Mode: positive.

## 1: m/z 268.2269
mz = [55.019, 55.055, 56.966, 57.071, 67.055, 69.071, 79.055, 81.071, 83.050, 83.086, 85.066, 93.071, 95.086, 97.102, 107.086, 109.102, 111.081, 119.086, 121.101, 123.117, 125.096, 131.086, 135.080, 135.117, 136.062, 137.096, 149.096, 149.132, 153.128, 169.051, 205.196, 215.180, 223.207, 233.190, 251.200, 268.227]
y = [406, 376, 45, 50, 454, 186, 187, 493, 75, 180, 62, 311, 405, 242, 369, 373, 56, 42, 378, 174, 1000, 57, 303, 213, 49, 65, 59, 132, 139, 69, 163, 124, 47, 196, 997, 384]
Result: Ion formula C16H30NO2+; adduct and structure open. Energy setting: 27.5.
Annotated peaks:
  55.019 = C3H3O+
  55.055 = C4H7+
  57.071 = C4H9+
  67.055 = C5H7+
  69.071 = C5H9+
  79.055 = C6H7+
  81.071 = C6H9+
  83.050 = C5H7O+
  83.086 = C6H11+
  85.066 = C5H9O+
  93.071 = C7H9+
  95.086 = C7H11+
  97.102 = C7H13+
  107.086 = C8H11+
  109.102 = C8H13+
  111.081 = C7H11O+
  119.086 = C9H11+
  121.101 = C9H13+
  123.117 = C9H15+
  125.096 = C8H13O+
  131.086 = C10H11+
  135.080 = C9H11O+
  135.117 = C10H15+
  137.096 = C9H13O+
  149.132 = C11H17+
  153.128 = C10H17O+
  205.196 = C15H25+ (CH5NO2 lost)
  215.180 = C16H23+ (2 H2O + NH3 lost)
  233.190 = C16H25O+ (H2O + NH3 lost)
  251.200 = C16H27O2+ (NH3 lost)
  268.227 = C16H30NO2+ precursor

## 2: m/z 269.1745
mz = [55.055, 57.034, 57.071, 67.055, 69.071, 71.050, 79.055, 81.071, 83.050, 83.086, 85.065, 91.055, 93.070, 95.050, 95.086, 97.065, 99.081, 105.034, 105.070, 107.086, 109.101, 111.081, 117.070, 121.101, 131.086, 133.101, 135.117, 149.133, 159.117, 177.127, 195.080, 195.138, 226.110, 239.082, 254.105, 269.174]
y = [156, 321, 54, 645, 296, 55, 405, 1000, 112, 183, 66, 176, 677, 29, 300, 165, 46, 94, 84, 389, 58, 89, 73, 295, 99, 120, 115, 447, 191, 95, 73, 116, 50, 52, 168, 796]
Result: Ion formula C15H25O4+; adduct and structure open. Energy setting: 27.5.
Annotated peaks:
  55.055 = C4H7+
  57.034 = C3H5O+
  57.071 = C4H9+
  67.055 = C5H7+
  69.071 = C5H9+
  71.050 = C4H7O+
  79.055 = C6H7+
  81.071 = C6H9+
  83.050 = C5H7O+
  83.086 = C6H11+
  85.065 = C5H9O+
  91.055 = C7H7+
  93.070 = C7H9+
  95.086 = C7H11+
  97.065 = C6H9O+
  99.081 = C6H11O+
  105.034 = C7H5O+
  105.070 = C8H9+
  107.086 = C8H11+
  109.101 = C8H13+
  111.081 = C7H11O+
  117.070 = C9H9+
  121.101 = C9H13+
  131.086 = C10H11+
  133.101 = C10H13+
  135.117 = C10H15+
  149.133 = C11H17+
  159.117 = C12H15+
  177.127 = C12H17O+ (C3H8O3 lost)
  195.138 = C12H19O2+ (C3H6O2 lost)
  269.174 = C15H25O4+ precursor

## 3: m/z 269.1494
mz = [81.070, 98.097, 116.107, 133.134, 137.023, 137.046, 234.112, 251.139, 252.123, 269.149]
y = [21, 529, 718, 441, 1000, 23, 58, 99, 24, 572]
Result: C13H21N2O4+; most likely C13H20N2O4 as [M+H]+. No structure assigned. Energy setting: 27.5.
Chance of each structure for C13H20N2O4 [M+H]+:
  NC(CO)CCCCNC(=O)c1cccc(O)c1O (in silico) (0.10)
  none of these (0.90)
Annotated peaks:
  98.097 = C6H12N+
  116.107 = C6H14NO+
  133.134 = C6H17N2O+
  137.023 = C7H5O3+
  234.112 = C13H16NO3+ (H2O + NH3 lost)
  251.139 = C13H19N2O3+ (H2O lost)
  269.149 = C13H21N2O4+ precursor

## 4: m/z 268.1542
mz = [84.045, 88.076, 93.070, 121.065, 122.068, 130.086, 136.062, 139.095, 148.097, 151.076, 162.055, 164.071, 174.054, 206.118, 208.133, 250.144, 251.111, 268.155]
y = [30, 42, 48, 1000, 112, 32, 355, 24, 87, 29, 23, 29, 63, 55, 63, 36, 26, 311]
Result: Ion formula C14H22NO4+; adduct and structure open. Energy setting: 27.5.
Annotated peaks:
  88.076 = C4H10NO+
  93.070 = C7H9+
  121.065 = C8H9O+
  148.097 = C6H14NO3+
  206.118 = C12H16NO2+ (C2H6O2 lost)
  208.133 = C12H18NO2+ (C2H4O2 lost)
  268.155 = C14H22NO4+ precursor

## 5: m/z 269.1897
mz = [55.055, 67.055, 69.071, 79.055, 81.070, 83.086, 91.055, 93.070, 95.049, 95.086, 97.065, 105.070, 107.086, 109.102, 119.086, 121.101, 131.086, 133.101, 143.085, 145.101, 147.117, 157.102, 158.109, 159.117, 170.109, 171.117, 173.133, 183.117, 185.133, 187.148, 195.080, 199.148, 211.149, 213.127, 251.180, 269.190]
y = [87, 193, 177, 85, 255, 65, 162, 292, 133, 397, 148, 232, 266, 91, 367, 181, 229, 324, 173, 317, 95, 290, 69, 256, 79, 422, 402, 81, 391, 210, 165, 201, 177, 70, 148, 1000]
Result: Ion formula C19H25O+; adduct and structure open. Energy setting: 27.5.
Annotated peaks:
  55.055 = C4H7+
  67.055 = C5H7+
  69.071 = C5H9+
  79.055 = C6H7+
  81.070 = C6H9+
  83.086 = C6H11+
  91.055 = C7H7+
  93.070 = C7H9+
  95.049 = C6H7O+
  95.086 = C7H11+
  97.065 = C6H9O+
  105.070 = C8H9+
  107.086 = C8H11+
  109.102 = C8H13+
  119.086 = C9H11+
  121.101 = C9H13+
  131.086 = C10H11+
  133.101 = C10H13+
  143.085 = C11H11+
  145.101 = C11H13+
  147.117 = C11H15+
  157.102 = C12H13+
  158.109 = C12H14+•
  159.117 = C12H15+
  170.109 = C13H14+•
  171.117 = C13H15+ (C6H10O lost)
  173.133 = C13H17+ (C6H8O lost)
  183.117 = C14H15+ (C5H10O lost)
  185.133 = C14H17+ (C5H8O lost)
  187.148 = C14H19+ (C5H6O lost)
  199.148 = C15H19+ (C4H6O lost)
  211.149 = C16H19+ (C3H6O lost)
  213.127 = C15H17O+ (C4H8 lost)
  251.180 = C19H23+ (H2O lost)
  269.190 = C19H25O+ precursor

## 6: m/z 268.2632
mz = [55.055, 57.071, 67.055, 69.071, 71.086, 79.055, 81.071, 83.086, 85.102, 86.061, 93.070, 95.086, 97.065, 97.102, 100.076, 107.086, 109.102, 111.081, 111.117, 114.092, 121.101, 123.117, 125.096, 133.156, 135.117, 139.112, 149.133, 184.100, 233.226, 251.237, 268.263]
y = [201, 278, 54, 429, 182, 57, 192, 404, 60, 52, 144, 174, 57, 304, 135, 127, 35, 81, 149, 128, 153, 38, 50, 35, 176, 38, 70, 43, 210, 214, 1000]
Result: Ion formula C17H34NO+; adduct and structure open. Energy setting: 27.5.
Annotated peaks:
  55.055 = C4H7+
  57.071 = C4H9+
  67.055 = C5H7+
  69.071 = C5H9+
  71.086 = C5H11+
  79.055 = C6H7+
  81.071 = C6H9+
  83.086 = C6H11+
  85.102 = C6H13+
  86.061 = C4H8NO+
  93.070 = C7H9+
  95.086 = C7H11+
  97.065 = C6H9O+
  97.102 = C7H13+
  100.076 = C5H10NO+
  107.086 = C8H11+
  109.102 = C8H13+
  111.081 = C7H11O+
  111.117 = C8H15+
  114.092 = C6H12NO+
  121.101 = C9H13+
  123.117 = C9H15+
  125.096 = C8H13O+
  135.117 = C10H15+
  139.112 = C9H15O+
  233.226 = C17H29+ (H2O + NH3 lost)
  251.237 = C17H31O+ (NH3 lost)
  268.263 = C17H34NO+ precursor

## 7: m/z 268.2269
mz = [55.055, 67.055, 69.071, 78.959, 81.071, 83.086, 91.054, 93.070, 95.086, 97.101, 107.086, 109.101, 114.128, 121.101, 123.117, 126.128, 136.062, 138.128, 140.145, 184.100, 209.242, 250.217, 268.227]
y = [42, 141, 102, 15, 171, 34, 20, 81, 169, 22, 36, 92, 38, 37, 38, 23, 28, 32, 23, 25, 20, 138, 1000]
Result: Ion formula C16H30NO2+; adduct and structure open. Energy setting: 27.5.
Annotated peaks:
  55.055 = C4H7+
  67.055 = C5H7+
  69.071 = C5H9+
  81.071 = C6H9+
  83.086 = C6H11+
  91.054 = C7H7+
  93.070 = C7H9+
  95.086 = C7H11+
  97.101 = C7H13+
  107.086 = C8H11+
  109.101 = C8H13+
  114.128 = C7H16N+
  121.101 = C9H13+
  123.117 = C9H15+
  126.128 = C8H16N+
  138.128 = C9H16N+
  250.217 = C16H28NO+ (H2O lost)
  268.227 = C16H30NO2+ precursor

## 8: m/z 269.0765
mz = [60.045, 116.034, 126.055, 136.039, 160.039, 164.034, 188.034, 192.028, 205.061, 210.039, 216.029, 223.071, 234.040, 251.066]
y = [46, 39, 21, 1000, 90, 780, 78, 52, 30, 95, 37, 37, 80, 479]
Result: C11H13N2O6+; most likely C11H12N2O6 as [M+H]+. No structure assigned. Energy setting: 27.5.
Chance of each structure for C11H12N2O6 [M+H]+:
  3-[(2-amino-3-carboxypropanoyl)amino]-4-hydroxybenzoic acid, NC(CC(=O)O)C(=O)Nc1cc(C(=O)O)ccc1O (0.07)
  NC(=O)CC(Nc1cc(C(=O)O)ccc1O)C(=O)O (in silico) (0.07)
  NC(=O)CC(Nc1c(O)cccc1C(=O)O)C(=O)O (in silico) (0.05)
  none of these (0.81)
Annotated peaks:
  60.045 = C2H6NO+
  136.039 = C7H6NO2+
  160.039 = C9H6NO2+
  164.034 = C8H6NO3+
  188.034 = C10H6NO3+ (CH7NO3 lost)
  192.028 = C9H6NO4+ (C2H7NO2 lost)
  210.039 = C9H8NO5+ (C2H5NO lost)
  234.040 = C11H8NO5+ (H2O + NH3 lost)
  251.066 = C11H11N2O5+ (H2O lost)

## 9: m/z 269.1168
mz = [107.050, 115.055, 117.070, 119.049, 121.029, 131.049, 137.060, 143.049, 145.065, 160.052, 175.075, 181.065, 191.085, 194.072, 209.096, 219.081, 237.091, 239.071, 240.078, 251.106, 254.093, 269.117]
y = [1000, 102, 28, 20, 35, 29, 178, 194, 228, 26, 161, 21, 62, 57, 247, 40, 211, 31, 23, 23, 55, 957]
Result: Ion formula C17H17O3+; adduct and structure open. Energy setting: 27.5.
Annotated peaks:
  107.050 = C7H7O+
  115.055 = C9H7+
  137.060 = C8H9O2+
  143.049 = C10H7O+
  145.065 = C10H9O+
  175.075 = C11H11O2+ (C6H6O lost)
  191.085 = C15H11+ (C2H6O3 lost)
  209.096 = C15H13O+ (C2H4O2 lost)
  219.081 = C16H11O+ (CH6O2 lost)
  237.091 = C16H13O2+ (CH4O lost)
  269.117 = C17H17O3+ precursor

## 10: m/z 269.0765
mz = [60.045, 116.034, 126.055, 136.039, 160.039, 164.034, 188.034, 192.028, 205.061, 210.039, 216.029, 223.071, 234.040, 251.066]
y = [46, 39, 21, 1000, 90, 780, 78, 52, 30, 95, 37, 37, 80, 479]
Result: C11H13N2O6+; most likely C11H12N2O6 as [M+H]+. No structure assigned. Energy setting: 27.5.
Chance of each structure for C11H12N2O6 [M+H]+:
  3-[(2-amino-3-carboxypropanoyl)amino]-4-hydroxybenzoic acid, NC(CC(=O)O)C(=O)Nc1cc(C(=O)O)ccc1O (0.07)
  NC(=O)CC(Nc1cc(C(=O)O)ccc1O)C(=O)O (in silico) (0.07)
  NC(=O)CC(Nc1c(O)cccc1C(=O)O)C(=O)O (in silico) (0.05)
  none of these (0.81)
Annotated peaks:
  60.045 = C2H6NO+
  136.039 = C7H6NO2+
  160.039 = C9H6NO2+
  164.034 = C8H6NO3+
  188.034 = C10H6NO3+ (CH7NO3 lost)
  192.028 = C9H6NO4+ (C2H7NO2 lost)
  210.039 = C9H8NO5+ (C2H5NO lost)
  234.040 = C11H8NO5+ (H2O + NH3 lost)
  251.066 = C11H11N2O5+ (H2O lost)

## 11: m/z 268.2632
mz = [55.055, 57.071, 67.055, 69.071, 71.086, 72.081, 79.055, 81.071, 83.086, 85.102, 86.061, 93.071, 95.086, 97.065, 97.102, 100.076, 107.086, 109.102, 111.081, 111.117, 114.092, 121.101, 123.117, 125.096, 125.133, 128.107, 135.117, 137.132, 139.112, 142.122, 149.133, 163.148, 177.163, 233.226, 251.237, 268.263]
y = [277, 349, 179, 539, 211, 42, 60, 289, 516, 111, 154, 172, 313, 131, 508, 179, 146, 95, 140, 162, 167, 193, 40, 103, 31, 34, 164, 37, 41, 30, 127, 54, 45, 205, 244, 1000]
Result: Ion formula C17H34NO+; adduct and structure open. Energy setting: 27.5.
Annotated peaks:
  55.055 = C4H7+
  57.071 = C4H9+
  67.055 = C5H7+
  69.071 = C5H9+
  71.086 = C5H11+
  72.081 = C4H10N+
  79.055 = C6H7+
  81.071 = C6H9+
  83.086 = C6H11+
  85.102 = C6H13+
  86.061 = C4H8NO+
  93.071 = C7H9+
  95.086 = C7H11+
  97.065 = C6H9O+
  97.102 = C7H13+
  100.076 = C5H10NO+
  107.086 = C8H11+
  109.102 = C8H13+
  111.081 = C7H11O+
  111.117 = C8H15+
  114.092 = C6H12NO+
  121.101 = C9H13+
  123.117 = C9H15+
  125.096 = C8H13O+
  125.133 = C9H17+
  128.107 = C7H14NO+
  135.117 = C10H15+
  137.132 = C10H17+
  139.112 = C9H15O+
  142.122 = C8H16NO+
  233.226 = C17H29+ (H2O + NH3 lost)
  251.237 = C17H31O+ (NH3 lost)
  268.263 = C17H34NO+ precursor

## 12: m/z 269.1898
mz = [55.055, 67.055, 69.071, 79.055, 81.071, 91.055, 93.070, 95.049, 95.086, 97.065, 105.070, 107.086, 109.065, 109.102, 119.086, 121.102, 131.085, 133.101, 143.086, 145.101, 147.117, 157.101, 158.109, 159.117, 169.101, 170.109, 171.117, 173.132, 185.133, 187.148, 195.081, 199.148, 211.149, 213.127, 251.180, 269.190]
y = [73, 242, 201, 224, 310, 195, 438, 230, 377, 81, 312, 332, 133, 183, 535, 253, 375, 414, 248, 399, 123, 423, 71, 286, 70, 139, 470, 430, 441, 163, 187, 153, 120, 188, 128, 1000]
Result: Ion formula C19H25O+; adduct and structure open. Energy setting: 27.5.
Annotated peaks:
  55.055 = C4H7+
  67.055 = C5H7+
  69.071 = C5H9+
  79.055 = C6H7+
  81.071 = C6H9+
  91.055 = C7H7+
  93.070 = C7H9+
  95.049 = C6H7O+
  95.086 = C7H11+
  97.065 = C6H9O+
  105.070 = C8H9+
  107.086 = C8H11+
  109.065 = C7H9O+
  109.102 = C8H13+
  119.086 = C9H11+
  121.102 = C9H13+
  131.085 = C10H11+
  133.101 = C10H13+
  143.086 = C11H11+
  145.101 = C11H13+
  147.117 = C11H15+
  157.101 = C12H13+
  158.109 = C12H14+•
  159.117 = C12H15+
  169.101 = C13H13+
  170.109 = C13H14+•
  171.117 = C13H15+ (C6H10O lost)
  173.132 = C13H17+ (C6H8O lost)
  185.133 = C14H17+ (C5H8O lost)
  187.148 = C14H19+ (C5H6O lost)
  199.148 = C15H19+ (C4H6O lost)
  211.149 = C16H19+ (C3H6O lost)
  213.127 = C15H17O+ (C4H8 lost)
  251.180 = C19H23+ (H2O lost)
  269.190 = C19H25O+ precursor

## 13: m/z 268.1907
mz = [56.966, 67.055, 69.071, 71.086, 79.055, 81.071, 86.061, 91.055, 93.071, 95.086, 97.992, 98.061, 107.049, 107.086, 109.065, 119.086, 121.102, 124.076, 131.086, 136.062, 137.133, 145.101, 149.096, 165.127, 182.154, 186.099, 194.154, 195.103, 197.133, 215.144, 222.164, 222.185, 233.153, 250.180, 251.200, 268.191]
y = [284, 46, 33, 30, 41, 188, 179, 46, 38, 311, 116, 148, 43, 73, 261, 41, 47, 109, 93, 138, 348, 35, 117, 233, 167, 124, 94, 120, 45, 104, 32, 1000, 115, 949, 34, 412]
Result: C15H26NO3+; most likely C15H25NO3 as [M+H]+. No structure assigned. Energy setting: 27.5.
Annotated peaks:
  67.055 = C5H7+
  79.055 = C6H7+
  81.071 = C6H9+
  86.061 = C4H8NO+
  91.055 = C7H7+
  95.086 = C7H11+
  98.061 = C5H8NO+
  107.049 = C7H7O+
  107.086 = C8H11+
  109.065 = C7H9O+
  119.086 = C9H11+
  121.102 = C9H13+
  124.076 = C7H10NO+
  131.086 = C10H11+
  137.133 = C10H17+
  149.096 = C10H13O+
  165.127 = C11H17O+
  182.154 = C11H20NO+ (C4H6O2 lost)
  194.154 = C12H20NO+ (C3H6O2 lost)
  197.133 = C15H17+ (H9NO3 lost)
  215.144 = C15H19O+ (2 H2O + NH3 lost)
  222.185 = C14H24NO+ (CH2O2 lost)
  233.153 = C15H21O2+ (H2O + NH3 lost)
  250.180 = C15H24NO2+ (H2O lost)
  268.191 = C15H26NO3+ precursor

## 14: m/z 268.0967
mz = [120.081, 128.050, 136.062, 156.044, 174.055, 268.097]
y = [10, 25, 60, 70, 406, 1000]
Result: Tentative composition C16H14NO3+. Energy setting: 27.5.
Annotated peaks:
  128.050 = C9H6N+
  156.044 = C10H6NO+
  174.055 = C10H8NO2+ (C6H6O lost)
  268.097 = C16H14NO3+ precursor

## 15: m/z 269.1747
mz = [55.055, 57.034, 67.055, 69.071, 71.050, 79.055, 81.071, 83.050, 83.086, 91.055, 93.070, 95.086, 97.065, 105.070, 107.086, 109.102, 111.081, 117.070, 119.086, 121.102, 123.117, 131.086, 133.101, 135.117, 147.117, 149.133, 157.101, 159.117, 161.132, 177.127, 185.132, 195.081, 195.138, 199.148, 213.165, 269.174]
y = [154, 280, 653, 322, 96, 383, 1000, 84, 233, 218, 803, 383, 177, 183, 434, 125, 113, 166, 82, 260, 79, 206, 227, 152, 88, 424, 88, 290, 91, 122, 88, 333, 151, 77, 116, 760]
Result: Ion formula C15H25O4+; adduct and structure open. Energy setting: 27.5.
Annotated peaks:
  57.034 = C3H5O+
  67.055 = C5H7+
  69.071 = C5H9+
  71.050 = C4H7O+
  79.055 = C6H7+
  81.071 = C6H9+
  83.050 = C5H7O+
  83.086 = C6H11+
  91.055 = C7H7+
  93.070 = C7H9+
  95.086 = C7H11+
  97.065 = C6H9O+
  105.070 = C8H9+
  107.086 = C8H11+
  109.102 = C8H13+
  111.081 = C7H11O+
  117.070 = C9H9+
  119.086 = C9H11+
  121.102 = C9H13+
  123.117 = C9H15+
  131.086 = C10H11+
  133.101 = C10H13+
  135.117 = C10H15+
  147.117 = C11H15+
  149.133 = C11H17+
  157.101 = C12H13+
  159.117 = C12H15+
  161.132 = C12H17+
  177.127 = C12H17O+ (C3H8O3 lost)
  185.132 = C14H17+ (CH8O4 lost)
  195.138 = C12H19O2+ (C3H6O2 lost)
  269.174 = C15H25O4+ precursor

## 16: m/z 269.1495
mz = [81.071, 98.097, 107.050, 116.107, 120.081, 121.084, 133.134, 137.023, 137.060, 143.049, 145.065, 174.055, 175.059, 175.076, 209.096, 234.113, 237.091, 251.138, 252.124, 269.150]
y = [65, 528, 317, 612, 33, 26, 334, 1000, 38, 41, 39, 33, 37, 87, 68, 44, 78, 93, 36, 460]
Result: C13H21N2O4+; most likely C13H20N2O4 as [M+H]+. No structure assigned. Energy setting: 27.5.
Chance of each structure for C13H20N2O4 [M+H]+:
  NC(CO)CCCCNC(=O)c1cccc(O)c1O (in silico) (0.10)
  none of these (0.90)
Annotated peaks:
  81.071 = C6H9+
  98.097 = C6H12N+
  107.050 = C7H7O+
  116.107 = C6H14NO+
  133.134 = C6H17N2O+
  137.023 = C7H5O3+
  143.049 = C10H7O+
  175.076 = C11H11O2+ (C2H10N2O2 lost)
  234.113 = C13H16NO3+ (H2O + NH3 lost)
  251.138 = C13H19N2O3+ (H2O lost)
  269.150 = C13H21N2O4+ precursor

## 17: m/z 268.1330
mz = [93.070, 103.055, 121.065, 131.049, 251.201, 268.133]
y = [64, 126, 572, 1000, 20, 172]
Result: Ion formula C17H18NO2+; adduct and structure open. Energy setting: 27.5.
Annotated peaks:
  93.070 = C7H9+
  103.055 = C8H7+
  121.065 = C8H9O+
  131.049 = C9H7O+
  268.133 = C17H18NO2+ precursor

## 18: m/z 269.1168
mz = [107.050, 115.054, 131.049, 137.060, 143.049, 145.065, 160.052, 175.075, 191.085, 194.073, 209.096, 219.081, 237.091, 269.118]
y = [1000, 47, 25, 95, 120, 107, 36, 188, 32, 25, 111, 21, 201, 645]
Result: Ion formula C17H17O3+; adduct and structure open. Energy setting: 27.5.
Annotated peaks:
  107.050 = C7H7O+
  115.054 = C9H7+
  137.060 = C8H9O2+
  143.049 = C10H7O+
  145.065 = C10H9O+
  175.075 = C11H11O2+ (C6H6O lost)
  209.096 = C15H13O+ (C2H4O2 lost)
  237.091 = C16H13O2+ (CH4O lost)
  269.118 = C17H17O3+ precursor

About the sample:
Study organism: Coptis chinensis
Acquired on: Q Exactive
Title: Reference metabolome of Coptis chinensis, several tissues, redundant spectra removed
